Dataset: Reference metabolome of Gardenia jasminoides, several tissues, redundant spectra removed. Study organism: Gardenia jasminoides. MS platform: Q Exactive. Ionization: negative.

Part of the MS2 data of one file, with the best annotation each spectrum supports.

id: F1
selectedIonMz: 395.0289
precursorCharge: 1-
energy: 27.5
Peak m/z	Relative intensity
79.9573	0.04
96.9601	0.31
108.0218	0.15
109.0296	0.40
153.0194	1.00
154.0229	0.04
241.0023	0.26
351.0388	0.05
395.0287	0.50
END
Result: Composition C13H15O12S-; not identified further.
Fragment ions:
- 395.0287 C13H15O12S- (precursor)
- 241.0023 C6H9O8S-
- 153.0194 C7H5O4-
- 109.0296 C6H5O2-
- 108.0218 C6H4O2-•
- 96.9601 HO4S-

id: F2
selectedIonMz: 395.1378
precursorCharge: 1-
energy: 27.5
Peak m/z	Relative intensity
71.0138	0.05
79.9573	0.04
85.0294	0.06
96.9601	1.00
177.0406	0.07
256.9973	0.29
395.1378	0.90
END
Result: Ion C16H27O9S-, likely [M-H]- of C16H28O9S; structure open.
Chance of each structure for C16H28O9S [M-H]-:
- C=CC(C)(CCC=C(C)C)OC1OC(CO)C(O)C(OS(=O)(=O)O)C1O (in silico) 0.07
- C=CC(C)(CCC=C(C)C)OC1OC(COS(=O)(=O)O)C(O)C(O)C1O (in silico) 0.06
- C=CC(C)(CCC=C(C)C)OC1OC(CO)C(OS(=O)(=O)O)C(O)C1O (in silico) 0.04
- other 0.83
Fragment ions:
- 395.1378 C16H27O9S- (precursor)
- 256.9973 C6H9O9S-
- 177.0406 C6H9O6-
- 96.9601 HO4S-
- 85.0294 C4H5O2-
- 71.0138 C3H3O2-

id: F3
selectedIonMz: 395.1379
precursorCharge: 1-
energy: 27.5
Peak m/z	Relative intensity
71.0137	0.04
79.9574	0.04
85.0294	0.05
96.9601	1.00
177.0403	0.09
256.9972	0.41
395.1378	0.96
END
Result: Ion C16H27O9S-, likely [M-H]- of C16H28O9S; structure open.
Chance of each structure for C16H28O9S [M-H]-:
- C=CC(C)(CCC=C(C)C)OC1OC(CO)C(O)C(OS(=O)(=O)O)C1O (in silico) 0.07
- C=CC(C)(CCC=C(C)C)OC1OC(COS(=O)(=O)O)C(O)C(O)C1O (in silico) 0.06
- C=CC(C)(CCC=C(C)C)OC1OC(CO)C(OS(=O)(=O)O)C(O)C1O (in silico) 0.04
- other 0.83
Fragment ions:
- 395.1378 C16H27O9S- (precursor)
- 256.9972 C6H9O9S-
- 177.0403 C6H9O6-
- 96.9601 HO4S-
- 85.0294 C4H5O2-
- 71.0137 C3H3O2-

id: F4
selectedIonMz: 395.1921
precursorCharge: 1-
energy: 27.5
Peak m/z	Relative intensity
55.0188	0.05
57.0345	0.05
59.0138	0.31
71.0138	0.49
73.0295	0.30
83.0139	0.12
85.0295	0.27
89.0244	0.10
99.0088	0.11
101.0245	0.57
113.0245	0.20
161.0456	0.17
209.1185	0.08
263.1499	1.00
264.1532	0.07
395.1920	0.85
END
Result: Composition C17H31O10-; not identified further.
Fragment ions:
- 395.1920 C17H31O10- (precursor)
- 263.1499 C12H23O6-
- 209.1185 C12H17O3-
- 161.0456 C6H9O5-
- 113.0245 C5H5O3-
- 101.0245 C4H5O3-
- 99.0088 C4H3O3-
- 89.0244 C3H5O3-
- 85.0295 C4H5O2-
- 83.0139 C4H3O2-
- 73.0295 C3H5O2-
- 71.0138 C3H3O2-
- 59.0138 C2H3O2-
- 57.0345 C3H5O-
- 55.0188 C3H3O-

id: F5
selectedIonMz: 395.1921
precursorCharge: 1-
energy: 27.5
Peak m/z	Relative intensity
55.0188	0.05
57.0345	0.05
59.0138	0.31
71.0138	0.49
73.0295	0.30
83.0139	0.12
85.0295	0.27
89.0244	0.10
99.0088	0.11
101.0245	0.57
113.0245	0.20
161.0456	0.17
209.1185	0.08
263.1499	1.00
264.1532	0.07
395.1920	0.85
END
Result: Composition C17H31O10-; not identified further.
Fragment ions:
- 395.1920 C17H31O10- (precursor)
- 263.1499 C12H23O6-
- 209.1185 C12H17O3-
- 161.0456 C6H9O5-
- 113.0245 C5H5O3-
- 101.0245 C4H5O3-
- 99.0088 C4H3O3-
- 89.0244 C3H5O3-
- 85.0295 C4H5O2-
- 83.0139 C4H3O2-
- 73.0295 C3H5O2-
- 71.0138 C3H3O2-
- 59.0138 C2H3O2-
- 57.0345 C3H5O-
- 55.0188 C3H3O-

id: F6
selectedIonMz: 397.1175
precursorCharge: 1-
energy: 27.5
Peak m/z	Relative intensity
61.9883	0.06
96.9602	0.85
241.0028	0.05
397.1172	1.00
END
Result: Ion C15H25O10S-, likely [M-H]- of C15H26O10S; structure open.
Fragment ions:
- 397.1172 C15H25O10S- (precursor)
- 241.0028 C6H9O8S-
- 96.9602 HO4S-

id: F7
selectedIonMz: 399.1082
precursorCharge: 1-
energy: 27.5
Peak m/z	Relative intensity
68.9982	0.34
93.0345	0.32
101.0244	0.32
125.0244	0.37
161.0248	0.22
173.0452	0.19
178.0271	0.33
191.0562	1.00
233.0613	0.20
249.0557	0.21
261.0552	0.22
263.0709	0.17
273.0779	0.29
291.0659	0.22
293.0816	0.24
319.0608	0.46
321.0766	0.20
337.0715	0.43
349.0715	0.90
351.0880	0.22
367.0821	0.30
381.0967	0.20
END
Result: Composition C21H19O8-; not identified further.
Fragment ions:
- 367.0821 C20H15O7-
- 351.0880 C20H15O6-
- 349.0715 C20H13O6-
- 337.0715 C19H13O6-
- 321.0766 C19H13O5-
- 293.0816 C18H13O4-
- 273.0779 C15H13O5-
- 249.0557 C16H9O3-
- 233.0613 C16H9O2-
- 191.0562 C7H11O6-
- 178.0271 C9H6O4-•
- 173.0452 C7H9O5-
- 161.0248 C9H5O3-
- 125.0244 C6H5O3-
- 101.0244 C4H5O3-
- 93.0345 C6H5O-
- 68.9982 C3HO2-

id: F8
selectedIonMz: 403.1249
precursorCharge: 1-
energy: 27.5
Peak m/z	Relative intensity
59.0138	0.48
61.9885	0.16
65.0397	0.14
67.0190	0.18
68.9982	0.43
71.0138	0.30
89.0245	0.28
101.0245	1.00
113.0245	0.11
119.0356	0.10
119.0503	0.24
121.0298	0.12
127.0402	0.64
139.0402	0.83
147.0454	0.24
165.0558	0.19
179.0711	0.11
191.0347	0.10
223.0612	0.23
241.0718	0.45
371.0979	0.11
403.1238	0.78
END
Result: Tentative: 11-Methylforsythide (C17H24O11, [M-H]-), COC(=O)C1=COC(OC2OC(CO)C(O)C(O)C2O)C2C(C(=O)O)CCC12, or a close isomer.
Fragment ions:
- 403.1238 C17H23O11- (precursor)
- 241.0718 C11H13O6-
- 223.0612 C11H11O5-
- 191.0347 C10H7O4-
- 179.0711 C10H11O3-
- 165.0558 C9H9O3-
- 147.0454 C9H7O2-
- 139.0402 C7H7O3-
- 127.0402 C6H7O3-
- 121.0298 C7H5O2-
- 119.0503 C8H7O-
- 113.0245 C5H5O3-
- 101.0245 C4H5O3-
- 89.0245 C3H5O3-
- 71.0138 C3H3O2-
- 68.9982 C3HO2-
- 67.0190 C4H3O-
- 65.0397 C5H5-
- 59.0138 C2H3O2-

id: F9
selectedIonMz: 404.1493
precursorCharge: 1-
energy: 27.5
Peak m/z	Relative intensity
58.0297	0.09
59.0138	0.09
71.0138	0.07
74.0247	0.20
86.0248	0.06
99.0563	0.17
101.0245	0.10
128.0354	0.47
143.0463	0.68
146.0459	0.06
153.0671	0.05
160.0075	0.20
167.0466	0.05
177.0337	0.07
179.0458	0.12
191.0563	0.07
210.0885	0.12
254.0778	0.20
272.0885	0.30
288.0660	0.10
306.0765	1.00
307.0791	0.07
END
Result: Ion C16H26N3O7S-, likely [M-H]- of C16H27N3O7S; structure open. Likely class: Carboxylic acids and derivatives.
Chance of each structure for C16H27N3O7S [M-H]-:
- CCCC(CC=O)SCC(NC(=O)CCC(N)C(=O)O)C(=O)NCC(=O)O 0.20
- other 0.80
Fragment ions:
- 306.0765 C10H16N3O6S-
- 288.0660 C10H14N3O5S-
- 272.0885 C10H14N3O6-
- 210.0885 C9H12N3O3-
- 191.0563 C7H11O6-
- 179.0458 C8H7N2O3-
- 167.0466 C7H7N2O3-
- 160.0075 C5H6NO3S-
- 153.0671 C7H9N2O2-
- 146.0459 C5H8NO4-
- 143.0463 C5H7N2O3-
- 128.0354 C5H6NO3-
- 101.0245 C4H5O3-
- 99.0563 C4H7N2O-
- 86.0248 C3H4NO2-
- 74.0247 C2H4NO2-
- 71.0138 C3H3O2-
- 59.0138 C2H3O2-
- 58.0297 C2H4NO-

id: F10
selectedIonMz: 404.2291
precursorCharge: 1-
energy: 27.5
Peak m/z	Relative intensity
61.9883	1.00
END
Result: Precursor ion composition C19H34NO8-; no structure assigned.

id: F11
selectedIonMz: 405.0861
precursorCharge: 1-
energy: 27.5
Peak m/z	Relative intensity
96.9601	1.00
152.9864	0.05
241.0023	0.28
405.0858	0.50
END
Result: Ion C16H21O10S-, likely [M-H]- of C16H22O10S; structure open.
Fragment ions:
- 405.0858 C16H21O10S- (precursor)
- 241.0023 C6H9O8S-
- 152.9864 C3H5O5S-
- 96.9601 HO4S-

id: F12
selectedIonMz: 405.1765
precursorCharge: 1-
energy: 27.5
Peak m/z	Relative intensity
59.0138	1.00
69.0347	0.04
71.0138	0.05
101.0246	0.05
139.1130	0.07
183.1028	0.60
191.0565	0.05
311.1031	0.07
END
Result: Composition C18H29O10-; not identified further.
Fragment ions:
- 191.0565 C7H11O6-
- 183.1028 C10H15O3-
- 139.1130 C9H15O-
- 101.0246 C4H5O3-
- 71.0138 C3H3O2-
- 69.0347 C4H5O-
- 59.0138 C2H3O2-

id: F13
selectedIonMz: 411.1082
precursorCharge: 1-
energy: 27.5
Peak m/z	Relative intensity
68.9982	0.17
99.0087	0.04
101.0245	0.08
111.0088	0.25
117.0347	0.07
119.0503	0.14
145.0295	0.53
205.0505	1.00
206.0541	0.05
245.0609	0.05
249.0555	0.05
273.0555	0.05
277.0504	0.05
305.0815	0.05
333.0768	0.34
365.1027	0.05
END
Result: Composition C22H19O8-; not identified further.
Fragment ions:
- 333.0768 C20H13O5-
- 277.0504 C17H9O4-
- 249.0555 C16H9O3-
- 245.0609 C17H9O2-
- 205.0505 C11H9O4-
- 145.0295 C9H5O2-
- 119.0503 C8H7O-
- 117.0347 C8H5O-
- 111.0088 C5H3O3-
- 101.0245 C4H5O3-
- 99.0087 C4H3O3-
- 68.9982 C3HO2-

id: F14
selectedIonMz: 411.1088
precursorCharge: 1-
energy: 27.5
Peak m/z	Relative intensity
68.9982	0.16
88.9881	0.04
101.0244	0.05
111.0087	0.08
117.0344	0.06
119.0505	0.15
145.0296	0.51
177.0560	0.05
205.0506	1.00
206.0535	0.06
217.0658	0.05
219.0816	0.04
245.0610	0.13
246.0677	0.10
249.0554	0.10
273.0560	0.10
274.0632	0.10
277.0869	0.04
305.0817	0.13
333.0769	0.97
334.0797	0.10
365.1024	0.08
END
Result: Composition C22H19O8-; not identified further.
Fragment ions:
- 333.0769 C20H13O5-
- 305.0817 C19H13O4-
- 277.0869 C18H13O3-
- 249.0554 C16H9O3-
- 245.0610 C17H9O2-
- 219.0816 C16H11O-
- 217.0658 C16H9O-
- 205.0506 C11H9O4-
- 177.0560 C10H9O3-
- 145.0296 C9H5O2-
- 119.0505 C8H7O-
- 117.0344 C8H5O-
- 111.0087 C5H3O3-
- 101.0244 C4H5O3-
- 88.9881 C2HO4-
- 68.9982 C3HO2-

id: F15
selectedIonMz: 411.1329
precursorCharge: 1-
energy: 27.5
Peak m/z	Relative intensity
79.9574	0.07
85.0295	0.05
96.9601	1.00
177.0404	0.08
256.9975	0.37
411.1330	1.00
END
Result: Composition C16H27O10S-; not identified further.
Fragment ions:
- 411.1330 C16H27O10S- (precursor)
- 256.9975 C6H9O9S-
- 177.0404 C6H9O6-
- 96.9601 HO4S-
- 85.0295 C4H5O2-

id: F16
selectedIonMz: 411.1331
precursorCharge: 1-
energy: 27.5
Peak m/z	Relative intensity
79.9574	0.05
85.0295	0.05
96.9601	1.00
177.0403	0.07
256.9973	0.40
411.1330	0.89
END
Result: Composition C16H27O10S-; not identified further.
Fragment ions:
- 411.1330 C16H27O10S- (precursor)
- 256.9973 C6H9O9S-
- 177.0403 C6H9O6-
- 96.9601 HO4S-
- 85.0295 C4H5O2-

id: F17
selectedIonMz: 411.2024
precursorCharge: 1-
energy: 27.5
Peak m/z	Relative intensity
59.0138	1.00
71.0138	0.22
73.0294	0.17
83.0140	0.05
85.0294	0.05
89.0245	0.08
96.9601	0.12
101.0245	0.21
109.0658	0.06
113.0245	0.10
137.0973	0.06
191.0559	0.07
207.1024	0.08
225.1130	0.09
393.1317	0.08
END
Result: Ion C21H31O8-, likely [M-H]- of C21H32O8; structure open.
Chance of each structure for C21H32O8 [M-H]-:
- CC(=O)OCC1OC(OC(C)C=CC2C(C)=CC(=O)CC2(C)C)C(O)C(O)C1O 0.29
- CC(=O)OC1C(OC(C)C=CC2C(C)=CC(=O)CC2(C)C)OC(CO)C(O)C1O (in silico) 0.03
- other 0.68
Fragment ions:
- 225.1130 C12H17O4-
- 207.1024 C12H15O3-
- 191.0559 C7H11O6-
- 137.0973 C9H13O-
- 113.0245 C5H5O3-
- 109.0658 C7H9O-
- 101.0245 C4H5O3-
- 89.0245 C3H5O3-
- 85.0294 C4H5O2-
- 83.0140 C4H3O2-
- 73.0294 C3H5O2-
- 71.0138 C3H3O2-
- 59.0138 C2H3O2-

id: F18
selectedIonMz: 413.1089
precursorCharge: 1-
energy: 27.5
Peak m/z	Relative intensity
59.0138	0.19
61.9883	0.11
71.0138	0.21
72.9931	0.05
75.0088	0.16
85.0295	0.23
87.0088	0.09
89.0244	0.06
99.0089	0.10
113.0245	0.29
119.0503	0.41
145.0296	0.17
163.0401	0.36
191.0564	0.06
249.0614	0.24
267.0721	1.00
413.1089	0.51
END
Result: Composition C18H21O11-; not identified further.
Fragment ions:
- 413.1089 C18H21O11- (precursor)
- 267.0721 C9H15O9-
- 249.0614 C9H13O8-
- 191.0564 C7H11O6-
- 163.0401 C9H7O3-
- 145.0296 C9H5O2-
- 119.0503 C8H7O-
- 113.0245 C5H5O3-
- 99.0089 C4H3O3-
- 89.0244 C3H5O3-
- 87.0088 C3H3O3-
- 85.0295 C4H5O2-
- 75.0088 C2H3O3-
- 72.9931 C2HO3-
- 71.0138 C3H3O2-
- 59.0138 C2H3O2-

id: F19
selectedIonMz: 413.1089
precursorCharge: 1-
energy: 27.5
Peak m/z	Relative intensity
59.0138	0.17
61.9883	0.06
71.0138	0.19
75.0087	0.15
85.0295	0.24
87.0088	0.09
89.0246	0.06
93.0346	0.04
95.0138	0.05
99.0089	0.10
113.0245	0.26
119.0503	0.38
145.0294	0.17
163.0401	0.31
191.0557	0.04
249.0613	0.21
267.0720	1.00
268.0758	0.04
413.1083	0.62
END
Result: Composition C18H21O11-; not identified further.
Fragment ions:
- 413.1083 C18H21O11- (precursor)
- 267.0720 C9H15O9-
- 249.0613 C9H13O8-
- 191.0557 C7H11O6-
- 163.0401 C9H7O3-
- 145.0294 C9H5O2-
- 119.0503 C8H7O-
- 113.0245 C5H5O3-
- 99.0089 C4H3O3-
- 95.0138 C5H3O2-
- 93.0346 C6H5O-
- 89.0246 C3H5O3-
- 87.0088 C3H3O3-
- 85.0295 C4H5O2-
- 75.0087 C2H3O3-
- 71.0138 C3H3O2-
- 59.0138 C2H3O2-

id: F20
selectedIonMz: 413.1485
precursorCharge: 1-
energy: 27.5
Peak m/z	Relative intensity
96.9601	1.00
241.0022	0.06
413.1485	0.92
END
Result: Composition C16H29O10S-; not identified further.
Fragment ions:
- 413.1485 C16H29O10S- (precursor)
- 241.0022 C6H9O8S-
- 96.9601 HO4S-
